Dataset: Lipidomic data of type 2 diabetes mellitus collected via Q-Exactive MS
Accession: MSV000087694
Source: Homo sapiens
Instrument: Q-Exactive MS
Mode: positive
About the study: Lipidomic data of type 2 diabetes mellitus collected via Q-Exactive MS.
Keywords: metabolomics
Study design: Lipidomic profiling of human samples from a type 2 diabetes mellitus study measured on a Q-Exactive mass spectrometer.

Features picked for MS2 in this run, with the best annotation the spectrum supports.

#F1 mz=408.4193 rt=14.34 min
large (10-100%) | 100.0760 [C5H10NO+] 368.3883 [C24H50NO+] 408.4197 [C27H54NO+ (precursor)]
small (0-10%) | 57.0706 [C4H9+] 58.0658 [C3H8N+] 60.0452 [C2H6NO+] 71.0862 [C5H11+] 73.0292 84.0812 [C5H10N+] 89.0601 108.0313 130.8782 150.0392 184.0735 251.0185
Best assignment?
The ion is C27H54NO+.

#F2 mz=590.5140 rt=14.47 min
large (10-100%) | 60.0452 67.0549 [C5H7+] 69.0706 [C5H9+] 71.0861 [C5H11+] 79.0546 [C6H7+] 81.0704 [C6H9+] 83.0861 [C6H11+] 90.0554 93.0703 [C7H9+] 95.0859 [C7H11+] 97.1015 [C7H13+] 107.0857 [C8H11+] 109.1014 [C8H13+] 121.1012 [C9H13+] 123.1169 [C9H15+] 135.1168 [C10H15+] 137.1324 [C10H17+] 173.1322 [C13H17+] 255.2312 261.2206 279.2317 [C18H31O2+] 280.2637 [C18H34NO+] 293.2472 [C19H33O2+] 316.2397 [C21H32O2+•] 334.2505 [C21H34O3+•] 352.2623 [C21H36O4+•] 572.4795 [C37H64O4+•] 573.4866
Identity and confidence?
The ion is C37H68NO4+.

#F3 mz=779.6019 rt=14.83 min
large (10-100%) | 86.0968 [C5H12N+] 92.0220 146.9813 184.0730 596.5374 [C38H71NNaO2+] 720.5248 779.6029 [C43H85N2NaO6P+ (precursor)]
small (0-10%) | 71.0734 81.0705 [C6H9+] 95.0864 [C7H11+] 125.0000 282.1254 721.5216 737.2891
Identity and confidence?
The ion is C43H85N2NaO6P+. Likely class: Sphingolipids.

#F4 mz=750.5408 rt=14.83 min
large (10-100%) | 67.0549 [C5H7+] 79.0549 [C6H7+] 81.0705 [C6H9+] 86.0968 [C5H12N+] 91.0547 [C7H7+] 93.0703 [C7H9+] 95.0858 [C7H11+] 124.9996 [C2H6O4P+] 184.0731 [C5H15NO4P+] 185.0769 359.2578 [C23H35O3+] 387.2890 [C25H39O3+] 392.2913
small (0-10%) | 69.0704 [C5H9+] 105.0699 [C8H9+] 107.0857 [C8H11+] 117.0700 [C9H9+] 119.0854 [C9H11+] 121.1011 [C9H13+] 129.0695 131.0854 [C10H11+] 133.1012 [C10H13+] 145.1010 [C11H13+] 186.0779 294.3150 360.2616 364.2610 [C18H39NO4P+] 609.5259 [C41H69O3+]
What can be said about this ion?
The ion is C43H77NO7P+. Likely class: Glycerophospholipids.

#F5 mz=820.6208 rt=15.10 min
large (10-100%) | 86.0969 [C5H12N+] 124.9998 [C2H6O4P+] 184.0731 [C5H15NO4P+] 820.6227 [C48H87NO7P+ (precursor)]
small (0-10%) | 60.0815 146.9817 636.5677
Identity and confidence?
Likely formula C48H86NO7P ([M+H]+, ion C48H87NO7P+). Likely class: Glycerophospholipids.

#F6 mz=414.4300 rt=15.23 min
large (10-100%) | 58.0659 [C3H8N+] 338.3766 340.3936 [C23H50N+] 414.4300 [C26H56NO2+ (precursor)]
small (0-10%) | 57.0706 [C4H9+] 60.0452 [C2H6NO+] 71.0861 [C5H11+] 92.0207 93.9654 106.0660 119.0855 210.8774 269.1437 286.2642 341.3969 396.4156
Annotation?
The ion is C26H56NO2+. Likely class: Organonitrogen compounds.

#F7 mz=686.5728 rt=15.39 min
large (10-100%) | 55.0549 [C4H7+] 57.0705 [C4H9+] 67.0549 [C5H7+] 69.0705 [C5H9+] 73.0474 79.0548 [C6H7+] 81.0705 [C6H9+] 83.0862 [C6H11+] 91.0579 93.0703 [C7H9+] 95.0859 [C7H11+] 97.1015 [C7H13+] 105.0702 [C8H9+] 107.0858 [C8H11+] 109.1014 [C8H13+] 117.0701 [C9H9+] 119.0858 [C9H11+] 121.1013 [C9H13+] 131.0853 [C10H11+] 133.1013 [C10H13+] 135.1169 [C10H15+] 145.1012 [C11H13+] 313.2529 [C22H33O+] 339.2893 [C21H39O3+] 361.0265 387.2891 [C25H39O3+] 431.0846 669.5405
What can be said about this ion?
Best ion formula, uncertain: C43H76NO5+.

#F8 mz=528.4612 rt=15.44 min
large (10-100%) | 57.0706 [C4H9+] 71.0862 [C5H11+] 75.0446 [C3H7O2+] 85.0653 [C5H9O+] 155.1429 [C10H19O+] 528.4606 [C31H62NO5+ (precursor)]
small (0-10%) | 55.0549 [C4H7+] 81.0704 [C6H9+] 85.1016 [C6H13+] 101.0600 [C5H9O2+] 111.0442 [C6H7O2+] 123.1169 [C9H15+] 129.0547 [C6H9O3+] 282.3148 311.2574 452.4477 [C29H58NO2+] 511.4703
Best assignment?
Best ion formula, uncertain: C31H62NO5+.

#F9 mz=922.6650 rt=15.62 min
large (10-100%) | 67.0548 [C5H7+] 69.0705 [C5H9+] 71.0736 79.0548 [C6H7+] 81.0705 [C6H9+] 83.0861 [C6H11+] 86.0969 [C5H12N+] 92.0187 92.0246 95.0860 [C7H11+] 109.1015 [C8H13+] 146.9817 [C2H5NaO4P+] 184.0736 739.5938 863.5978 922.6655 [C54H94NNaO7P+ (precursor)]
small (0-10%) | 93.0703 [C7H9+] 97.1018 [C7H13+] 107.0856 [C8H11+] 123.1164 [C9H15+] 195.0354 450.2795 [C32H36NO+] 499.8983 565.3027 575.5027 [C35H68NaO4+] 648.8469 658.0834 864.5849
Which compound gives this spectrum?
The ion is C54H94NNaO7P+. This ion alone may not settle the call.

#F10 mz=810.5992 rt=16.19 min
large (10-100%) | 86.0969 [C5H12N+] 116.9681 184.0731 [C5H15NO4P+] 195.0359 262.2524
small (0-10%) | 60.0815 [C3H10N+] 81.0705 82.0657 124.9998 [C2H6O4P+] 135.0441 146.9815 179.0338 196.0392 250.2523 263.2547 264.2682 280.2632 612.6084 615.5318 616.5245 626.5859 627.5922 630.6178 [C42H80NO2+] 792.6716 810.5992 [C46H85NO8P+ (precursor)]
Best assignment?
[M+H]+ of PC 38:4, C46H84NO8P.

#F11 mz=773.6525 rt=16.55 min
large (10-100%) | 67.0549 [C5H7+] 69.0705 [C5H9+] 79.0549 [C6H7+] 81.0704 [C6H9+] 83.0860 [C6H11+] 86.0970 [C5H12N+] 93.0703 [C7H9+] 95.0859 [C7H11+] 121.1013 [C9H13+] 128.0707 [C6H10NO2+] 184.0731 [C5H15NO4P+] 264.2681 308.2945 [C20H38NO+] 392.3884 [C26H50NO+] 578.6588 579.6633 614.6229 [C42H80NO+] 632.6329 633.6364 755.6423 [C44H88N2O5P+]
small (0-10%) | 57.0708 [C4H9+] 71.0862 [C5H11+] 82.0658 [C5H8N+] 97.1015 [C7H13+] 124.9998 [C2H6O4P+] 306.2792 [C20H36NO+] 474.2935 615.6250
What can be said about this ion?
The ion is C44H90N2O6P+.

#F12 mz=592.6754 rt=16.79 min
large (10-100%) | 592.6743 [C41H86N+ (precursor)]
small (0-10%) | 57.0707 [C4H9+] 65.9650 69.0706 [C5H9+] 71.0862 [C5H11+] 85.1017 [C6H13+] 284.3307 340.3934 341.3952
What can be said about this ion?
The ion is C41H86N+.
